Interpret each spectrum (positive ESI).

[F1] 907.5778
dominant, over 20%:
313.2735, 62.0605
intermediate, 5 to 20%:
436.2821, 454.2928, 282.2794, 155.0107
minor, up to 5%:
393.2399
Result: Composition C42H89N2O14P2+; not identified further. Likely class: Glycerophospholipids. Eluted at 6.2 min.
Peak assignments: 62.0605 = C2H8NO+; 155.0107 = C3H8O5P+; 282.2794 = C18H36NO+; 313.2735 = C19H37O3+; 393.2399 = C19H38O6P+; 436.2821 = C21H43NO6P+; 454.2928 = C21H45NO7P+

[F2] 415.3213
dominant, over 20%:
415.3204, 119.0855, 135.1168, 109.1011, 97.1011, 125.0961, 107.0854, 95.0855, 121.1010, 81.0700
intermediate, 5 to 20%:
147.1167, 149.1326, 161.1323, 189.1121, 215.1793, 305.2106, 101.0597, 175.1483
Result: Level 3: related to the [M+H-2H2O]+ ion of ChenoDeoxyCholic acid, CC(CCC(=O)O)C1CCC2C3C(O)CC4CC(O)CCC4(C)C3CCC12C, with +C3H6O (+58.0419 Da). Ion formula C27H43O3+. Treat the relationship as a lead only. Eluted at 6.1 min.
Peak assignments: 81.0700 = C6H9+; 95.0855 = C7H11+; 101.0597 = C5H9O2+; 107.0854 = C8H11+; 109.1011 = C8H13+; 119.0855 = C9H11+; 121.1010 = C9H13+; 125.0961 = C8H13O+; 135.1168 = C10H15+; 147.1167 = C11H15+; 149.1326 = C11H17+; 161.1323 = C12H17+; 175.1483 = C13H19+; 215.1793 = C16H23+; 305.2106 = C19H29O3+; 415.3204 = C27H43O3+ precursor

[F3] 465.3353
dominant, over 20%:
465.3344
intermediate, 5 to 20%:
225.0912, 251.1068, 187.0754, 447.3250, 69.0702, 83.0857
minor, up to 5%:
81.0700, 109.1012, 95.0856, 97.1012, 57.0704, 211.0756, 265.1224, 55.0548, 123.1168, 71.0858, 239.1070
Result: Level 4: C31H45O3+. Eluted at 7.7 min.
Peak assignments: 55.0548 = C4H7+; 57.0704 = C4H9+; 69.0702 = C5H9+; 71.0858 = C5H11+; 81.0700 = C6H9+; 83.0857 = C6H11+; 95.0856 = C7H11+; 97.1012 = C7H13+; 109.1012 = C8H13+; 123.1168 = C9H15+; 187.0754 = C12H11O2+; 211.0756 = C14H11O2+; 225.0912 = C15H13O2+; 239.1070 = C16H15O2+; 251.1068 = C17H15O2+; 265.1224 = C18H17O2+; 447.3250 = C31H43O2+; 465.3344 = C31H45O3+ precursor

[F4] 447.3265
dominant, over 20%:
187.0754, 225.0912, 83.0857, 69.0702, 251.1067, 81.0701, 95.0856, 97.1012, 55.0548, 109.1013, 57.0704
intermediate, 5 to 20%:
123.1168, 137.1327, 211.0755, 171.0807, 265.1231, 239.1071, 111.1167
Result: Composition C31H43O2+; not identified further. Likely class: Prenol lipids. Eluted at 7.7 min.
Peak assignments: 55.0548 = C4H7+; 57.0704 = C4H9+; 69.0702 = C5H9+; 81.0701 = C6H9+; 83.0857 = C6H11+; 95.0856 = C7H11+; 97.1012 = C7H13+; 109.1013 = C8H13+; 111.1167 = C8H15+; 123.1168 = C9H15+; 137.1327 = C10H17+; 171.0807 = C12H11O+; 187.0754 = C12H11O2+; 211.0755 = C14H11O2+; 225.0912 = C15H13O2+; 239.1071 = C16H15O2+; 251.1067 = C17H15O2+; 265.1231 = C18H17O2+

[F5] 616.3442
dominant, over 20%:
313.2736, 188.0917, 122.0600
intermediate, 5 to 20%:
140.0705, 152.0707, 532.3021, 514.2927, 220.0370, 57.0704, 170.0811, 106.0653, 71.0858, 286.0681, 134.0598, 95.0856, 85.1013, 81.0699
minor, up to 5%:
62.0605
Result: Likely formula C27H54NO12P ([M+H]+, ion C27H55NO12P+). Likely class: Glycerophospholipids. Eluted at 6.0 min.
Peak assignments: 57.0704 = C4H9+; 62.0605 = C2H8NO+; 71.0858 = C5H11+; 81.0699 = C6H9+; 85.1013 = C6H13+; 95.0856 = C7H11+; 106.0653 = C7H8N+; 122.0600 = C7H8NO+; 134.0598 = C8H8NO+; 140.0705 = C7H10NO2+; 152.0707 = C8H10NO2+; 170.0811 = C8H12NO3+; 188.0917 = C8H14NO4+; 220.0370 = C7H11NO5P+; 286.0681 = C8H17NO8P+; 313.2736 = C19H37O3+; 514.2927 = C26H45NO7P+; 532.3021 = C26H47NO8P+
Ranked candidates for C27H54NO12P [M+H]+: CCCCCCCCCCCCCCCC(=O)OCC(O)COP(=O)(O)OCCNCC1(O)OCC(O)C(O)C1O (0.24); CCCCCCCCCCCCCCCC(=O)OC(CO)COP(=O)(O)OCCNCC1(O)OCC(O)C(O)C1O (0.09); none of these (0.67)

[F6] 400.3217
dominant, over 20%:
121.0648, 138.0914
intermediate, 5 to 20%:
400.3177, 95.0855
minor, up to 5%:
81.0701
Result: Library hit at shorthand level: FA 18:2 amide of tyramine | C26H41NO2 | [M+H]+. The isomer *NCc1cccc(OC)c1 with * = one 18:2 acyl chain fits about as well. Belongs to N-acyl amide. Eluted at 7.7 min.
Peak assignments: 81.0701 = C6H9+; 95.0855 = C7H11+; 121.0648 = C8H9O+; 138.0914 = C8H12NO+; 400.3177 = C26H42NO2+ precursor

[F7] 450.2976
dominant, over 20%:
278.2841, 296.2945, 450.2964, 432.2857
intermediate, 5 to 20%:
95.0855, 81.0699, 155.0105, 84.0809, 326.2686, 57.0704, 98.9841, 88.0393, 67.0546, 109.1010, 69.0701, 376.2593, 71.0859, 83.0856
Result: Level 3: related to LPE O-18:2, with -CH2 (-14.0157 Da). Formula C22H44NO6P, [M+H]+. Most simply one CH2 fewer (demethylated form or lower homolog), position undetermined. The scaffold is a hypothesis. Eluted at 6.2 min.
Peak assignments: 57.0704 = C4H9+; 67.0546 = C5H7+; 69.0701 = C5H9+; 71.0859 = C5H11+; 81.0699 = C6H9+; 83.0856 = C6H11+; 84.0809 = C5H10N+; 95.0855 = C7H11+; 98.9841 = H4O4P+; 109.1010 = C8H13+; 155.0105 = C3H8O5P+; 278.2841 = C19H36N+; 296.2945 = C19H38NO+; 432.2857 = C22H43NO5P+; 450.2964 = C22H45NO6P+ precursor

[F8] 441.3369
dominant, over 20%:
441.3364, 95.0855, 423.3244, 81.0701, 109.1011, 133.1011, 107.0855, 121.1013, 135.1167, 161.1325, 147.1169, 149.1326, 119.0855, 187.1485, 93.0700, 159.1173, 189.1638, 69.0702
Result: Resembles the [M+H]+ spectrum of a known compound (CC(=CCCC(C)C1CCC2(C)C3=CCC4C(C)(C)C(=O)CCC4(C)C3CCC12C)C(=O)O, m/z 455.3520); the precursor differs by -CH2. Ion C29H45O3+, neutral C29H44O3. Most simply one CH2 fewer (demethylated form or lower homolog), position undetermined. Treat the relationship as a lead only. Eluted at 6.0 min.
Peak assignments: 69.0702 = C5H9+; 81.0701 = C6H9+; 93.0700 = C7H9+; 95.0855 = C7H11+; 107.0855 = C8H11+; 109.1011 = C8H13+; 119.0855 = C9H11+; 121.1013 = C9H13+; 133.1011 = C10H13+; 135.1167 = C10H15+; 147.1169 = C11H15+; 149.1326 = C11H17+; 159.1173 = C12H15+; 161.1325 = C12H17+; 187.1485 = C14H19+; 189.1638 = C14H21+; 423.3244 = C29H43O2+; 441.3364 = C29H45O3+ precursor

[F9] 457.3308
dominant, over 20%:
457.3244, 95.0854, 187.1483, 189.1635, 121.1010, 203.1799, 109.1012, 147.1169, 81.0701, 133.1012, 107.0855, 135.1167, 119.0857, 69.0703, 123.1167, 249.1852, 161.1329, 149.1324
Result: Not annotated. Eluted at 5.9 min.

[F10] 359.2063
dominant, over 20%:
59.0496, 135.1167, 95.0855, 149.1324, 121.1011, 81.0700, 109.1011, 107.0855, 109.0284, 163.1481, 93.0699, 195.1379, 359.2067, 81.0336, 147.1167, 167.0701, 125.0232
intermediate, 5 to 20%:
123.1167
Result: Ion formula probably C18H31O7+. Eluted at 6.7 min.
Peak assignments: 59.0496 = C3H7O+; 81.0336 = C5H5O+; 81.0700 = C6H9+; 93.0699 = C7H9+; 95.0855 = C7H11+; 107.0855 = C8H11+; 109.0284 = C6H5O2+; 109.1011 = C8H13+; 121.1011 = C9H13+; 123.1167 = C9H15+; 125.0232 = C6H5O3+; 135.1167 = C10H15+; 147.1167 = C11H15+; 149.1324 = C11H17+; 163.1481 = C12H19+; 167.0701 = C9H11O3+; 195.1379 = C12H19O2+; 359.2067 = C18H31O7+ precursor

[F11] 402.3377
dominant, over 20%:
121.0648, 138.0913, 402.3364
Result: Likely formula C26H43NO2 ([M+H]+, ion C26H44NO2+). Eluted at 8.1 min.
Peak assignments: 121.0648 = C8H9O+; 138.0913 = C8H12NO+; 402.3364 = C26H44NO2+ precursor

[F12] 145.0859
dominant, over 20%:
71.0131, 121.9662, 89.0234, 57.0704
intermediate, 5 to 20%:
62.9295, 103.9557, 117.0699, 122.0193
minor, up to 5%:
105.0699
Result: Likely formula C7H12O3 ([M+H]+, ion C7H13O3+). Eluted at 7.3 min.
Peak assignments: 57.0704 = C4H9+; 71.0131 = C3H3O2+; 89.0234 = C3H5O3+
Ranked candidates for C7H12O3 [M+H]+: butyl 3-oxopropanoate, CCCCOC(=O)CC=O (0.42); none of these (0.58)

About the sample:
Source given for the study: environmental samples
Instrument: Q Exactive
Method: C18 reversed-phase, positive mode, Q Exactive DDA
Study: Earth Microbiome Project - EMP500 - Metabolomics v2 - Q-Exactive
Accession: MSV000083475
